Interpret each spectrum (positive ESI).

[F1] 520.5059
above 30% of base peak: 280.2628 [C18H34NO+], 502.4988 [C34H64NO+ (loss of H2O)], 520.5094 [C34H66NO2+ (precursor)], 69.0702 [C5H9+], 95.0855 [C7H11+], 503.5011, 83.0856 [C6H11+], 67.0546 [C5H7+], 264.2677 [C18H34N+], 81.0701 [C6H9+], 93.0708 [C7H9+], 97.1012 [C7H13+]. 10-30%: 55.0547 [C4H7+], 57.0704 [C4H9+], 121.1027, 79.0544 [C6H7+], 281.2665, 109.1024, 71.0857 [C5H11+], 107.0857 [C8H11+], 135.1170 [C10H15+], 256.2672.
ID: Cer 18:1;O2/16:0, C34H67NO3, [M+H-H2O]+; ceramide by its class-specific fragments. Retention 7.6 min.

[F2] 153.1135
above 30% of base peak: 112.0871 [C5H10N3+ (loss of C2H3N)], 111.0794, 111.0915 [C6H11N2+ (loss of CH2N2)], 153.1134 [C7H13N4+ (precursor)]. 10-30%: 136.0871 [C7H10N3+ (loss of NH3)], 110.0714 [C5H8N3+ (loss of C2H5N)], 95.0604 [C5H7N2+ (loss of C2H6N2)], 70.0654 [C4H8N+ (loss of C3H5N3)], 71.0606 [C3H7N2+ (loss of C4H6N2)], 85.0761 [C4H9N2+ (loss of C3H4N2)]. below 10%: 109.0762 [C6H9N2+ (loss of CH4N2)], 97.0761 [C5H9N2+ (loss of C2H4N2)], 68.0498 [C4H6N+ (loss of C3H7N3)], 83.0605 [C4H7N2+ (loss of C3H6N2)], 83.0492, 113.0906, 72.0446, 89.0020, 112.0355, 59.0608 [C2H7N2+ (loss of C5H6N2)], 137.1072, 98.0073.
ID: Ion formula C7H13N4+; adduct and structure open. Retention 7.6 min.

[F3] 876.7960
above 30% of base peak: 95.0855 [C7H11+], 81.0700 [C6H9+], 577.5180 [C37H69O4+], 69.0702 [C5H9+], 83.0856 [C6H11+], 67.0546 [C5H7+], 57.0703 [C4H9+], 109.1012 [C8H13+], 97.1012 [C7H13+], 71.0858 [C5H11+], 578.5221, 121.1013 [C9H13+], 603.5342 [C39H71O4+], 135.1170 [C10H15+]. 10-30%: 85.1012 [C6H13+], 55.0548 [C4H7+], 93.0698 [C7H9+], 184.0739, 107.0856 [C8H11+], 123.1168 [C9H15+], 604.5400, 149.1325 [C11H17+].
ID: Lipid: TG 52:2 (C55H102O6, [M+NH4]+). Retention 7.7 min.

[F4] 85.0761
above 30% of base peak: 85.0761 [C4H9N2+ (precursor)]. 10-30%: 58.0656 [C3H8N+ (loss of HCN)], 68.0498 [C4H6N+ (loss of NH3)]. below 10%: 56.0500 [C3H6N+ (loss of CH3N)], 57.0533, 69.0576, 71.0606 [C3H7N2+ (loss of CH2)], 70.0654, 69.0532, 59.0689, 57.0452.
ID: Ion formula C4H9N2+; adduct and structure open. Retention 7.7 min.

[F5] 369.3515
above 30% of base peak: 369.3516 [C27H45+ (precursor)], 147.1170 [C11H15+], 161.1324 [C12H17+], 109.1013 [C8H13+], 95.0855 [C7H11+], 135.1170 [C10H15+], 81.0700 [C6H9+]. 10-30%: 149.1327 [C11H17+], 175.1483 [C13H19+ (loss of C14H26)], 83.0856 [C6H11+], 123.1169 [C9H15+], 121.1013 [C9H13+], 133.1013 [C10H13+], 97.1012 [C7H13+], 69.0701 [C5H9+], 107.0856 [C8H11+], 215.1793 [C16H23+ (loss of C11H22)], 105.0699 [C8H9+], 119.0856 [C9H11+], 71.0858 [C5H11+], 111.1170 [C8H15+], 243.2103 [C18H27+ (loss of C9H18)].
ID: Ion formula C27H45+; adduct and structure open. Likely class: Steroids and steroid derivatives. Retention 7.7 min.

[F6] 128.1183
above 30% of base peak: 111.0917 [C6H11N2+ (loss of NH3)]. 10-30%: 70.0654 [C4H8N+ (loss of C2H6N2)], 59.0608 [C2H7N2+ (loss of C4H7N)], 128.1183 [C6H14N3+ (precursor)], 60.0448. below 10%: 85.0761 [C4H9N2+ (loss of C2H5N)], 112.0950, 83.0605 [C4H7N2+ (loss of C2H7N)], 85.0397, 86.0601, 58.0656, 87.0917, 84.0808, 71.0687, 87.0554.
ID: Ion formula C6H14N3+; adduct and structure open. Retention 7.7 min.
Candidates for C6H13N3 [M+H]+, with the chance of each: 10% 2-(2-methyl-4,5-dihydroimidazol-1-yl)ethanamine, CC1=NCCN1CCN; 90% none of these

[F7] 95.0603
above 30% of base peak: 95.0604 [C5H7N2+ (precursor)], 54.0343 [C3H4N+ (loss of C2H3N)]. 10-30%: 68.0498 [C4H6N+ (loss of HCN)]. below 10%: 81.0448 [C4H5N2+ (loss of CH2)], 55.0295 [C2H3N2+ (loss of C3H4)], 55.0421, 56.0499 [C3H6N+ (loss of C2HN)], 71.0293, 55.0378, 52.0188, 69.0450, 78.0340, 67.0294, 70.0288, 70.0654, 66.0342, 93.0446, 72.0282, 69.0532, 67.0544, 69.0212.
ID: Ion formula C5H7N2+; adduct and structure open. Retention 7.7 min.

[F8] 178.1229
above 30% of base peak: 178.1228 [C11H16NO+ (precursor)], 119.0494 [C8H7O+ (loss of C3H9N)]. 10-30%: 58.0656 [C3H8N+ (loss of C8H8O)], 155.9748, 91.0542 [C7H7+ (loss of C4H9NO)]. below 10%: 172.9524, 174.9854, 131.9746, 120.0528, 149.9851, 88.0224, 102.9493, 90.9485, 121.0666, 137.9658, 132.9604, 142.9685, 129.9545, 114.9495, 146.9627, 96.9384, 159.9713.
ID: Ion formula C11H16NO+; adduct and structure open. Retention 8.6 min.
Candidates for C11H16NO [M]+, with the chance of each: 23% trimethyl(phenacyl)azanium, C[N+](C)(C)CC(=O)c1ccccc1; 18% (3-formylphenyl)methyl-trimethylazanium, C[N+](C)(C)Cc1cccc(C=O)c1; 17% (2-formylphenyl)methyl-trimethylazanium, C[N+](C)(C)Cc1ccccc1C=O; 4% (4-formylphenyl)methyl-trimethylazanium, C[N+](C)(C)Cc1ccc(C=O)cc1; 38% none of these

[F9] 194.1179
above 30% of base peak: 194.1180 [C11H16NO2+ (precursor)], 135.0443 [C8H7O2+ (loss of C3H9N)]. 10-30%: 58.0656 [C3H8N+ (loss of C8H8O2)]. below 10%: 136.0478, 170.9732, 188.9252, 149.9620, 141.9725, 172.9530, 109.9588, 172.9781, 107.0491 [C7H7O+ (loss of C4H9NO)], 131.9528, 119.9524, 125.9660, 142.9800, 126.9737, 167.9740, 113.9649, 93.0708, 170.9160, 190.9650.
ID: Ion formula C11H16NO2+; adduct and structure open. Retention 8.6 min.
Candidates for C11H16NO2 [M]+, with the chance of each: 15% (4-carboxyphenyl)methyl-trimethylazanium, C[N+](C)(C)Cc1ccc(C(=O)O)cc1; 7% C[N+](C)(C)CC(=O)c1ccc(O)cc1 (in silico); 78% none of these

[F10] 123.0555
above 30% of base peak: 123.0554 [C6H7N2O+ (precursor)], 79.0181 [C5H3O+ (loss of CH4N2)]. 10-30%: 88.0232, 56.9653, 80.0496 [C5H6N+ (loss of HNCO)]. below 10%: 96.0444 [C5H6NO+ (loss of HCN)], 55.9349, 70.0128, 81.0144, 116.9662, 97.0078, 95.0491, 97.0295, 90.0205, 72.9379, 106.0298, 118.9642, 67.0549, 90.9482.
ID: C6H7N2O+; most likely C6H6N2O as [M+H]+. No structure assigned. Likely class: Pyridines and derivatives. Retention 8.7 min.
Candidates for C6H6N2O [M+H]+, with the chance of each: 41% Nicotinamide, NC(=O)c1cccnc1; 59% none of these

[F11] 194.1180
above 30% of base peak: 194.1180 [C11H16NO2+ (precursor)], 135.0443 [C8H7O2+ (loss of C3H9N)]. 10-30%: 58.0656 [C3H8N+ (loss of C8H8O2)]. below 10%: 188.9252, 136.0478, 172.9529, 170.9735, 149.9616, 172.9803, 141.9705, 107.0494 [C7H7O+ (loss of C4H9NO)], 109.9588, 125.9660, 131.9525, 119.9525, 170.9169, 142.9802, 113.9649, 190.9647, 102.9489, 140.9528, 167.9735.
ID: Ion formula C11H16NO2+; adduct and structure open. Retention 8.8 min.
Candidates for C11H16NO2 [M]+, with the chance of each: 15% (4-carboxyphenyl)methyl-trimethylazanium, C[N+](C)(C)Cc1ccc(C(=O)O)cc1; 7% C[N+](C)(C)CC(=O)c1ccc(O)cc1 (in silico); 78% none of these

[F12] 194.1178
above 30% of base peak: 194.1178 [C11H16NO2+ (precursor)], 135.0442 [C8H7O2+ (loss of C3H9N)]. 10-30%: 58.0656 [C3H8N+ (loss of C8H8O2)]. below 10%: 170.9732, 188.9252, 136.0479, 172.9530, 149.9614, 172.9802, 141.9704, 107.0502 [C7H7O+ (loss of C4H9NO)], 125.9657, 190.9656, 142.9805, 170.9161, 113.9650, 109.9598, 131.9527, 167.9741, 126.9733, 93.0705, 119.9522.
ID: C11H16NO2+; most likely C11H15NO2 as [M+H]+. No structure assigned. Retention 9.0 min.

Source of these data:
Organism or sample type: Mus musculus
MS platform: Q-Exactive
Preparation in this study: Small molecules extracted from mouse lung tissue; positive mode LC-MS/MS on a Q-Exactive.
Medium: high-fat diet
Genotype: LDLR knockout
Method: positive mode LC-MS/MS, Q-Exactive
Material: lung tissue
Title: Mouse Lung Tissue Extract
